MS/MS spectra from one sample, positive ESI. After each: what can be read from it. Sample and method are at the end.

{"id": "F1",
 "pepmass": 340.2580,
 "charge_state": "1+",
 "peaks": [[100.1116, 31, "C6H14N+"], [114.0908, 8, "C6H12NO+"], [126.0908, 3, "C7H12NO+"], [196.1686, 12, "C12H22NO+"], [209.1639, 8, "C12H21N2O+"], [210.1478, 4, "C12H20NO2+"], [213.1951, 30, "C12H25N2O+"], [223.1431, 4, "C12H19N2O2+"], [226.1905, 7, "C12H24N3O+"], [322.2471, 68, "C18H32N3O2+ (H2O lost)"], [340.2579, 100, "precursor"]]}
Interpretation: Composition C18H34N3O3+; not identified further. Likely class: Lactams. (p = 0.97). It comes off at 238 s.

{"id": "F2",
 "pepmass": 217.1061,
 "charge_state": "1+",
 "peaks": [[83.0489, 17, "C5H7O+"], [85.0645, 5, "C5H9O+"], [89.0593, 9, "C4H9O2+"], [101.0592, 13, "C5H9O2+"], [111.0435, 58, "C6H7O2+"], [127.0747, 6, "C7H11O2+ (C3H6O3 lost)"], [129.0540, 23, "C6H9O3+ (C4H8O2 lost)"], [155.0695, 100, "C8H11O3+ (C2H6O2 lost)"], [173.0801, 95, "C8H13O4+ (C2H4O lost)"], [199.0951, 9, "C10H15O4+ (H2O lost)"], [217.1061, 74, "precursor"]]}
Interpretation: Composition C10H17O5+; not identified further. (p = 0.99). It comes off at 275 s.

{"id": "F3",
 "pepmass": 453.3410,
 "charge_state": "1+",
 "peaks": [[83.0855, 3, "C6H11+"], [100.1116, 24, "C6H14N+"], [111.0437, 2, "C6H7O2+"], [128.0703, 3, "C6H10NO2+"], [139.0860, 3, "C7H11N2O+"], [182.1530, 7, "C11H20NO+"], [209.1640, 26, "C12H21N2O+"], [210.1478, 23, "C12H20NO2+"], [226.1905, 10, "C12H24N3O+"], [228.1590, 2, "C12H22NO3+"], [326.2786, 5, "C18H36N3O2+"], [336.2265, 8, "C18H30N3O3+"], [435.3308, 33, "C24H43N4O3+ (H2O lost)"], [453.3414, 100, "precursor"]]}
Interpretation: Composition C24H45N4O4+; not identified further. (p = 1.00). It comes off at 280 s.

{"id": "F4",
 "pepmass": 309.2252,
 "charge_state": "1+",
 "peaks": [[99.0800, 5, "C6H11O+"], [117.0905, 100, "C6H13O2+"], [161.0960, 4, "C11H13O+"], [175.0750, 5], [175.1329, 21, "C9H19O3+"], [217.0850, 6], [245.0679, 6], [245.1162, 5], [291.0853, 6], [291.1215, 6]]}
Interpretation: Likely formula C15H32O6 ([M+H]+, ion C15H33O6+). Likely class: Organooxygen compounds. (p = 0.96). It comes off at 319 s.
Possible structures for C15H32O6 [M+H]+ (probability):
- PPG (5), CC(O)COC(C)COC(C)COC(C)COC(C)CO, p=0.19
- OCCCOCCCOCCCOCCCOCCCO, p=0.10
- CC(O)COCC(C)OC(C)COCC(C)OC(C)CO, p=0.08
- CC(O)COC(C)COCC(C)OCC(C)OCC(C)O, p=0.05
- CC(O)COCC(C)OCC(C)OCC(C)OCC(C)O (in silico), p=0.03
- not listed, p=0.55

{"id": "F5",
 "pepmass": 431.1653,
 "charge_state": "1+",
 "peaks": [[87.0797, 2, "C5H11O+"], [129.0902, 14, "C7H13O2+"], [155.0674, 6, "C6H12NaO3+"], [169.0821, 2, "C7H14NaO3+"], [189.0148, 3, "C8H6NaO4+"], [212.7525, 1], [303.0821, 35, "C14H16NaO6+"], [317.0964, 6], [431.1650, 100, "precursor"]]}
Interpretation: Likely formula C21H28O8 ([M+Na]+, ion C21H28NaO8+). Likely class: Carboxylic acids and derivatives. (p = 0.99). It comes off at 575 s.

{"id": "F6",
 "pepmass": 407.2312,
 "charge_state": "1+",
 "peaks": [[134.0960, 23, "C9H12N+"], [148.0754, 6, "C9H10NO+"], [148.1114, 5, "C10H14N+"], [165.8160, 1], [174.1273, 5, "C12H16N+"], [196.0420, 2], [282.1477, 1, "C18H20NO2+"], [301.1320, 7], [304.1199, 5, "C19H16N2O2+•"], [314.1744, 3, "C19H24NO3+ (C6H7N lost)"], [319.1424, 11, "C20H19N2O2+ (C5H12O lost)"], [325.1535, 2, "C19H21N2O3+ (C6H10 lost)"], [333.1588, 2, "C21H21N2O2+ (C4H10O lost)"], [351.1695, 18, "C21H23N2O3+ (C4H8 lost)"], [375.2049, 2, "C24H27N2O2+ (CH4O lost)"], [377.1828, 2], [407.2316, 100, "precursor"]]}
Interpretation: Likely formula C25H30N2O3 ([M+H]+, ion C25H31N2O3+). (p = 0.85). It comes off at 592 s.

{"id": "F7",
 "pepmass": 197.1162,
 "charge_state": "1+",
 "peaks": [[95.0486, 8, "C6H7O+"], [97.0283, 38, "C5H5O2+"], [99.0437, 20, "C5H7O2+ (C6H10O lost)"], [109.1004, 7, "C8H13+ (C3H4O3 lost)"], [113.9633, 27], [114.9656, 6], [123.0435, 23, "C7H7O2+ (C4H10O lost)"], [131.9736, 20], [137.0952, 7, "C9H13O+ (C2H4O2 lost)"], [141.0539, 100, "C7H9O3+ (C4H8 lost)"], [141.0908, 10, "C8H13O2+ (C3H4O lost)"], [155.9741, 6], [161.9013, 5], [179.1058, 53, "C11H15O2+ (H2O lost)"], [197.1164, 68, "precursor"]]}
Interpretation: Composition C11H17O3+; not identified further. (p = 1.00). It comes off at 595 s.

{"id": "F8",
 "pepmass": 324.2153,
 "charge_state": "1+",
 "peaks": [[81.0697, 6, "C6H9+"], [91.9104, 4], [95.0490, 5, "C6H7O+"], [95.0853, 17, "C7H11+"], [105.0696, 62, "C8H9+"], [109.1007, 4, "C8H13+"], [149.0230, 100, "C8H5O3+"], [307.2633, 10]]}
Interpretation: Likely formula C18H26O4 ([M+NH4]+, ion C18H30NO4+). (p = 0.86). It comes off at 634 s.

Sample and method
Source given for the study: environmental samples
Mass spectrometer: Q Exactive
Study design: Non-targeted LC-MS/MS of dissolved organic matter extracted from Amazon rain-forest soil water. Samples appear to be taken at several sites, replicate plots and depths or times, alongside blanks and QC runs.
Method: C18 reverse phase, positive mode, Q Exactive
Extract: solid phase extraction (PPL), methanol
Setting: Amazon rain-forest soil
Material: soil dissolved organic matter
Study: Soil DOM
Accession: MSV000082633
